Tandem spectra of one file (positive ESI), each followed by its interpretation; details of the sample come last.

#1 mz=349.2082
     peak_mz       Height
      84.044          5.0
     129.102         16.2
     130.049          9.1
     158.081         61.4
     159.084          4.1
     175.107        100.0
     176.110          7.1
Ion formula C14H29N4O6+; adduct and structure open. Estimated probability 1.00. Retention 0.3 min.
Annotated peaks: 84.044 C4H6NO+; 129.102 C6H13N2O+; 130.049 C5H8NO3+; 158.081 C7H12NO3+ (C7H17N3O3 lost); 175.107 C7H15N2O3+ (C7H14N2O3 lost)

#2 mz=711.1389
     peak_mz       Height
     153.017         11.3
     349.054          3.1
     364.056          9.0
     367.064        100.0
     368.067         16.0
Ion formula C28H32NaO20+; adduct and structure open. Class: Organooxygen compounds. Estimated probability 0.96. Retention 0.4 min.

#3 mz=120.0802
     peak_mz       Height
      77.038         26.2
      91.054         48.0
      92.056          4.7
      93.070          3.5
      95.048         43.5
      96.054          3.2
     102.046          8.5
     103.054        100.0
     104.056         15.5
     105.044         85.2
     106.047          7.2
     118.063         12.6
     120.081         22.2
Ion formula C8H10N+; adduct and structure open. Estimated probability 1.00. Retention 0.5 min.
Annotated peaks: 77.038 C6H5+ (C2H5N lost); 91.054 C7H7+ (CH3N lost); 103.054 C8H7+ (NH3 lost); 120.081 C8H10N+ (precursor)

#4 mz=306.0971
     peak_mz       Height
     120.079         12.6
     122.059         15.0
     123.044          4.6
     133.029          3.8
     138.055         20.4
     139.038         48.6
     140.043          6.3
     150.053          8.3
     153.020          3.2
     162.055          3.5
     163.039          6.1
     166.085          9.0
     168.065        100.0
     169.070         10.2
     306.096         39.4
Ion C15H16NO6+, likely [M+H]+ of C15H15NO6; structure open. Estimated probability 0.95. Retention 0.5 min.
Chance of each structure for C15H15NO6 [M+H]+: Nc1c(O)cc(C2Oc3cc(O)cc(O)c3CC2O)cc1O 0.15; Nc1cc(C2Oc3cc(O)cc(O)c3CC2O)cc(O)c1O (in silico) 0.04; something else 0.81
Annotated peaks: 120.079 C8H10N+ (C7H6O6 lost); 122.059 C7H8NO+ (C8H8O5 lost); 123.044 C7H7O2+ (C8H9NO4 lost); 138.055 C7H8NO2+ (C8H8O4 lost); 139.038 C7H7O3+ (C8H9NO3 lost); 150.053 C8H8NO2+ (C7H8O4 lost); 163.039 C9H7O3+ (C6H9NO3 lost); 166.085 C9H12NO2+ (C6H4O4 lost); 168.065 C8H10NO3+ (C7H6O3 lost); 306.096 C15H16NO6+ (precursor)

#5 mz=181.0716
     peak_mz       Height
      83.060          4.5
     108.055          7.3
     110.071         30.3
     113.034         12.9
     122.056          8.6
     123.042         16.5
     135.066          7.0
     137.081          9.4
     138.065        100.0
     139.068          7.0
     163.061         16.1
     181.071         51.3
C7H8N4O2, seen as [M+H]+. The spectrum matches Theobromine, Cn1cnc2c1c(=O)[nH]c(=O)n2C (MSI level 2). Retention 0.6 min.
Annotated peaks: 83.060 C4H7N2+ (C3H2N2O2 lost); 108.055 C5H6N3+ (C2H3NO2 lost); 110.071 C5H8N3+ (C2HNO2 lost); 113.034 C4H5N2O2+ (C3H4N2 lost); 135.066 C6H7N4+ (CH2O2 lost); 137.081 C6H9N4+ (CO2 lost); 138.065 C6H8N3O+ (HNCO lost); 163.061 C7H7N4O+ (H2O lost); 181.071 C7H9N4O2+ (precursor)

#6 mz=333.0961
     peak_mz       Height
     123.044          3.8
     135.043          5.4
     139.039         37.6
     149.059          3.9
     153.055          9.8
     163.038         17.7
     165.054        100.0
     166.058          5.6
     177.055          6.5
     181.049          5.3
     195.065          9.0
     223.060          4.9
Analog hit: Epigallocatechin | Oc1cc(O)c2c(c1)OC(c1cc(O)c(O)c(O)c1)C(O)C2 | [M+H]+ | delta +26.0157 | +C2H2. 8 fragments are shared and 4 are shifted. Likely C17H16O7, observed as [M+H]+. Treat the relationship as a lead only. Retention 0.8 min.
Annotated peaks: 139.039 C7H7O3+ (C10H10O4 lost); 149.059 C9H9O2+ (C8H8O5 lost); 153.055 C8H9O3+ (C9H8O4 lost); 163.038 C9H7O3+ (C8H10O4 lost); 165.054 C9H9O3+ (C8H8O4 lost); 177.055 C10H9O3+ (C7H8O4 lost); 181.049 C9H9O4+ (C8H8O3 lost); 195.065 C10H11O4+ (C7H6O3 lost); 223.060 C11H11O5+ (C6H6O2 lost)

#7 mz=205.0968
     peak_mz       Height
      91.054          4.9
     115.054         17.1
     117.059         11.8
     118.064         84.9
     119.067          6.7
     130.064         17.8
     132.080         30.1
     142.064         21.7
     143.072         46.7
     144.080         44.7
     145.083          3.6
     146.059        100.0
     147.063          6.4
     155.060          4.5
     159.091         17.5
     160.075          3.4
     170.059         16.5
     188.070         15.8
Neutral formula C11H12N2O2 ([M+H]+); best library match Tryptophan, SMILES NC(Cc1c[nH]c2ccccc12)C(=O)O. Stereochemistry is not determined. Retention 0.9 min.
Annotated peaks: 91.054 C7H7+ (C4H6N2O2 lost); 115.054 C9H7+ (C2H6N2O2 lost); 118.064 C8H8N+ (piece *c1c[nH]c2ccccc12); 130.064 C9H8N+ indolylmethyl (quinolinium); 132.080 C9H10N+ (piece *Cc1c[nH]c2ccccc12); 142.064 C10H8N+ (CH5NO2 lost); 144.080 C10H10N+ (CH3NO2 lost); 146.059 C9H8NO+ (C2H5NO lost); 159.091 C10H11N2+ tryptophan immonium; 170.059 C11H8NO+ (H2O + NH3 lost); 188.070 C11H10NO2+ (NH3 lost)

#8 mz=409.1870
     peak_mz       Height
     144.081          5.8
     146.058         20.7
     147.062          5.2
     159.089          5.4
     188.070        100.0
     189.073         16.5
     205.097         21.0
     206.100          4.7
Ion formula C22H25N4O4+; adduct and structure open. Class: Indoles and derivatives. Estimated probability 0.99. Retention 0.9 min.
Chance of each structure for C11H12N2O2 [2M+H]+: Tryptophan, NC(Cc1c[nH]c2ccccc12)C(=O)O 0.30; something else 0.70
Annotated peaks: 144.081 C10H10N+; 188.070 C11H10NO2+; 205.097 C11H13N2O2+

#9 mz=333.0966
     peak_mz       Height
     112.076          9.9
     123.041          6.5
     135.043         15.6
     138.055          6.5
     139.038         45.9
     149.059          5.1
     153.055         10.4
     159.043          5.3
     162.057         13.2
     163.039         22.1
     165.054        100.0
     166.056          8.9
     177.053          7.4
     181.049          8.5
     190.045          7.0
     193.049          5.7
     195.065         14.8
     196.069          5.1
Ion C17H17O7+, likely [M+H]+ of C17H16O7; structure open. Estimated probability 0.96. Retention 1.3 min.
Annotated peaks: 135.043 C8H7O2+ (C9H10O5 lost); 139.038 C7H7O3+ (C10H10O4 lost); 149.059 C9H9O2+ (C8H8O5 lost); 153.055 C8H9O3+ (C9H8O4 lost); 159.043 C10H7O2+ (C7H10O5 lost); 163.039 C9H7O3+ (C8H10O4 lost); 165.054 C9H9O3+ (C8H8O4 lost); 177.053 C10H9O3+ (C7H8O4 lost); 181.049 C9H9O4+ (C8H8O3 lost); 193.049 C10H9O4+ (C7H8O3 lost); 195.065 C10H11O4+ (C7H6O3 lost)

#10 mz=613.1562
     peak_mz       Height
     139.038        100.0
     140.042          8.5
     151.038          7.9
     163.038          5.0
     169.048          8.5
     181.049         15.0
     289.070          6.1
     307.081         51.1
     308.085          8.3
Ion formula C30H29O14+; adduct and structure open. Estimated probability 1.00. Retention 1.4 min.
Annotated peaks: 139.038 C7H7O3+; 151.038 C8H7O3+; 163.038 C9H7O3+; 169.048 C8H9O4+; 181.049 C9H9O4+; 289.070 C15H13O6+; 307.081 C15H15O7+

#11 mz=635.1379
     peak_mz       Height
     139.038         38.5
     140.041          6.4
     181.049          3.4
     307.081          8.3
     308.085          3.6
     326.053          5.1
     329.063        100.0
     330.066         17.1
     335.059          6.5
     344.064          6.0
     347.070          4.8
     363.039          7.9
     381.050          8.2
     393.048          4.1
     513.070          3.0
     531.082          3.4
Ion formula C30H28NaO14+; adduct and structure open. Estimated probability 1.00. Retention 1.4 min.
Annotated peaks: 393.048 C17H13O11+

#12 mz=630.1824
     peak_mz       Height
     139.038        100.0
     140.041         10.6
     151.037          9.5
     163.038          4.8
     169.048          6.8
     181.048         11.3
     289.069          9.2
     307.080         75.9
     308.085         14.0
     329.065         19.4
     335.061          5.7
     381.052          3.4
Ion formula C30H32NO14+; adduct and structure open. Class: Flavonoids. Estimated probability 0.94. Retention 1.6 min.
Annotated peaks: 139.038 C7H7O3+; 151.037 C8H7O3+; 163.038 C9H7O3+; 169.048 C8H9O4+; 181.048 C9H9O4+; 289.069 C15H13O6+; 307.080 C15H15O7+; 329.065 C17H13O7+; 335.061 C12H15O11+

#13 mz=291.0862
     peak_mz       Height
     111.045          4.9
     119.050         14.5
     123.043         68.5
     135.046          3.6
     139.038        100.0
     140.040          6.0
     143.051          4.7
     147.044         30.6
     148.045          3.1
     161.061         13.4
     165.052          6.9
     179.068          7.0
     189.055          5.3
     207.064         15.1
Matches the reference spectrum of epicatechin. Formula C15H14O6, ion [M+H]+, structure Oc1cc(O)c2c(c1)OC(c1ccc(O)c(O)c1)C(O)C2. Alternative with the same formula: 3`,4,4`,5,7-Pentahydroxyflavan (Oc1cc(O)c2c(c1)OC(c1ccc(O)c(O)c1)CC2O). Retention 1.6 min.
Annotated peaks: 111.045 C6H7O2+ (C9H8O4 lost); 119.050 C8H7O+ (C7H8O5 lost); 123.043 C7H7O2+ (C8H8O4 lost); 135.046 C8H7O2+ (C7H8O4 lost); 139.038 C7H7O3+ (C8H8O3 lost); 143.051 C10H7O+ (C5H8O5 lost); 147.044 C9H7O2+ (C6H8O4 lost); 165.052 C9H9O3+ (C6H6O3 lost); 179.068 C10H11O3+ (C5H4O3 lost); 189.055 C11H9O3+ (C4H6O3 lost); 207.064 C11H11O4+ (C4H4O2 lost)

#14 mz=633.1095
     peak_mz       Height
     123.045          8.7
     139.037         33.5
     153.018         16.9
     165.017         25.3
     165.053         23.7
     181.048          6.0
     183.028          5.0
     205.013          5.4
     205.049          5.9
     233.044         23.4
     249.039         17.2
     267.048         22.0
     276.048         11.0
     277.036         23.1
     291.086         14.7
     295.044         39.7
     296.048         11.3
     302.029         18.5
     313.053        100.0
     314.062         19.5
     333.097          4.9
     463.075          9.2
Ion C28H25O17+, likely [M+H]+ of C28H24O17; structure open. Estimated probability 0.93. Retention 1.8 min.
Chance of each structure for C28H24O17 [M+H]+: O=C(OC1Cc2c(O)cc3c(c2OC1c1cc(O)c(O)c(O)c1)C1(O)C(=O)OC(C(O)CO)C1(O)O3)c1cc(O)c(O)c(O)c1 0.37; O=C1OC(C(O)COc2c(O)cc(O)c3c2OC(c2cc(O)c(O)c(O)c2)C(OC(=O)c2cc(O)c(O)c(O)c2)C3)C(O)=C1O 0.03; something else 0.60
Annotated peaks: 123.045 C7H7O2+; 139.037 C7H7O3+; 153.018 C7H5O4+; 165.017 C8H5O4+; 165.053 C9H9O3+; 181.048 C9H9O4+; 183.028 C8H7O5+; 205.049 C11H9O4+; 233.044 C12H9O5+; 249.039 C12H9O6+; 267.048 C12H11O7+; 277.036 C13H9O7+; 291.086 C15H15O6+; 295.044 C13H11O8+; 313.053 C13H13O9+; 333.097 C17H17O7+; 463.075 C17H19O15+ (C11H6O2 lost)

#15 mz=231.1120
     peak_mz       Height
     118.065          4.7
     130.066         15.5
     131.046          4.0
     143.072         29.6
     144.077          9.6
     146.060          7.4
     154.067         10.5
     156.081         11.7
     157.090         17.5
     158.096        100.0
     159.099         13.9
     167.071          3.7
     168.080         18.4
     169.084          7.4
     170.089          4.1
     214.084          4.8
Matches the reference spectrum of Tetrahydroharman-3-carboxylic acid. Formula C13H14N2O2, ion [M+H]+, structure CC1NC(C(=O)O)Cc2c1[nH]c1ccccc21. Retention 1.9 min.
Annotated peaks: 118.065 C8H8N+ (C5H7NO2 lost); 130.066 C9H8N+ indolylmethyl (quinolinium); 146.060 C9H8NO+ (C4H7NO lost); 154.067 C11H8N+ (C2H7NO2 lost); 156.081 C11H10N+ (C2H5NO2 lost); 158.096 C11H12N+ (C2H3NO2 lost); 168.080 C12H10N+ (CH5NO2 lost); 214.084 C13H12NO2+ (NH3 lost)

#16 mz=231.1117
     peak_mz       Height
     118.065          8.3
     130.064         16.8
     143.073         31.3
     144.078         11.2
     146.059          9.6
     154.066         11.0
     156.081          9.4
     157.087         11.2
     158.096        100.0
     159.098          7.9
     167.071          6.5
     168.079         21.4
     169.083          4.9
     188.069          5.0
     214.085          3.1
C13H14N2O2, seen as [M+H]+. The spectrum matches Tetrahydroharman-3-carboxylic acid, CC1NC(C(=O)O)Cc2c1[nH]c1ccccc21 (MSI level 2). Retention 1.9 min.
Annotated peaks: 118.065 C8H8N+ (C5H7NO2 lost); 130.064 C9H8N+ indolylmethyl (quinolinium); 146.059 C9H8NO+ (C4H7NO lost); 154.066 C11H8N+ (C2H7NO2 lost); 156.081 C11H10N+ (C2H5NO2 lost); 158.096 C11H12N+ (C2H3NO2 lost); 168.079 C12H10N+ (CH5NO2 lost); 188.069 C11H10NO2+ (C2H5N lost); 214.085 C13H12NO2+ (NH3 lost)

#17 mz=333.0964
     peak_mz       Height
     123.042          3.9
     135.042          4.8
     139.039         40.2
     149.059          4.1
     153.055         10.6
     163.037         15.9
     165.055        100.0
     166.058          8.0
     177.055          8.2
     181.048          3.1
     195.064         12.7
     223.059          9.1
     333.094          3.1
Ion C17H17O7+, likely [M+H]+ of C17H16O7; structure open. Estimated probability 0.98. Retention 1.9 min.
Annotated peaks: 135.042 C8H7O2+ (C9H10O5 lost); 139.039 C7H7O3+ (C10H10O4 lost); 149.059 C9H9O2+ (C8H8O5 lost); 153.055 C8H9O3+ (C9H8O4 lost); 163.037 C9H7O3+ (C8H10O4 lost); 165.055 C9H9O3+ (C8H8O4 lost); 177.055 C10H9O3+ (C7H8O4 lost); 195.064 C10H11O4+ (C7H6O3 lost); 223.059 C11H11O5+ (C6H6O2 lost); 333.094 C17H17O7+ (precursor)

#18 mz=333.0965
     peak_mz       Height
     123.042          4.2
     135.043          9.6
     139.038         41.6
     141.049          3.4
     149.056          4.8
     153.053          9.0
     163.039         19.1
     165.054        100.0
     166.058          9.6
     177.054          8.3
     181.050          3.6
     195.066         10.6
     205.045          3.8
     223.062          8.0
Ion C17H17O7+, likely [M+H]+ of C17H16O7; structure open. Estimated probability 0.98. Retention 1.9 min.
Annotated peaks: 135.043 C8H7O2+ (C9H10O5 lost); 139.038 C7H7O3+ (C10H10O4 lost); 153.053 C8H9O3+ (C9H8O4 lost); 163.039 C9H7O3+ (C8H10O4 lost); 165.054 C9H9O3+ (C8H8O4 lost); 177.054 C10H9O3+ (C7H8O4 lost); 195.066 C10H11O4+ (C7H6O3 lost); 223.062 C11H11O5+ (C6H6O2 lost)

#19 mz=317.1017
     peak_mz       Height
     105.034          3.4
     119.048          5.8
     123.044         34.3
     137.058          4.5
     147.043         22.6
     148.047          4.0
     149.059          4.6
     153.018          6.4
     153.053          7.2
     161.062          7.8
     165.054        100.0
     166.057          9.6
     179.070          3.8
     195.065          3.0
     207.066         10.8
Level 3: related to the [M+H]+ ion of 3`,4,4`,5,7-Pentahydroxyflavan, Oc1cc(O)c2c(c1)OC(c1ccc(O)c(O)c1)CC2O, with +C2H2 (+26.0157 Da). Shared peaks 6, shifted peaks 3. Likely C17H16O6, observed as [M+H]+. Reads as C2H2 more (two carbons and a double bond). Treat the relationship as a lead only. Retention 2.0 min.
Annotated peaks: 119.048 C8H7O+ (C9H10O5 lost); 123.044 C7H7O2+ (C10H10O4 lost); 137.058 C8H9O2+ (C9H8O4 lost); 147.043 C9H7O2+ (C8H10O4 lost); 149.059 C9H9O2+ (C8H8O4 lost); 153.053 C8H9O3+ (C9H8O3 lost); 165.054 C9H9O3+ (C8H8O3 lost); 179.070 C10H11O3+ (C7H6O3 lost); 207.066 C11H11O4+ (C6H6O2 lost)

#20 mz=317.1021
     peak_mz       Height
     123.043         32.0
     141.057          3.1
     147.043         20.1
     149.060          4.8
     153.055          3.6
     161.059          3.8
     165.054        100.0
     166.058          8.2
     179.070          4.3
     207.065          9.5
Level 3: related to the [M+H]+ ion of 3`,4,4`,5,7-Pentahydroxyflavan, Oc1cc(O)c2c(c1)OC(c1ccc(O)c(O)c1)CC2O, with +C2H2 (+26.0157 Da). (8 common, 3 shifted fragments) So [M+H]+ of C17H16O6. Reads as C2H2 more (two carbons and a double bond). The formula is firmer than the structure. Retention 2.0 min.
Annotated peaks: 123.043 C7H7O2+ (C10H10O4 lost); 147.043 C9H7O2+ (C8H10O4 lost); 149.060 C9H9O2+ (C8H8O4 lost); 153.055 C8H9O3+ (C9H8O3 lost); 161.059 C10H9O2+ (C7H8O4 lost); 165.054 C9H9O3+ (C8H8O3 lost); 179.070 C10H11O3+ (C7H6O3 lost); 207.065 C11H11O4+ (C6H6O2 lost)

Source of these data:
Source given for the study: food fermentation metagenome
Mass spectrometer: maXis
Study design: Global FoodOmics study of food samples including chocolate, tea, egg, dairy and others from a plate of fermented or ethanol-extracted foods. Runs are different food items analysed by LC-MS/MS, plus solvent blanks and standards. The design is a survey of food types rather than a treatment comparison.
Method: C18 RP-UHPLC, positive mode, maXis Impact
Extract: ethanol
Data set: GFOP - Food - Plate6 chocolate tea egg
Accession: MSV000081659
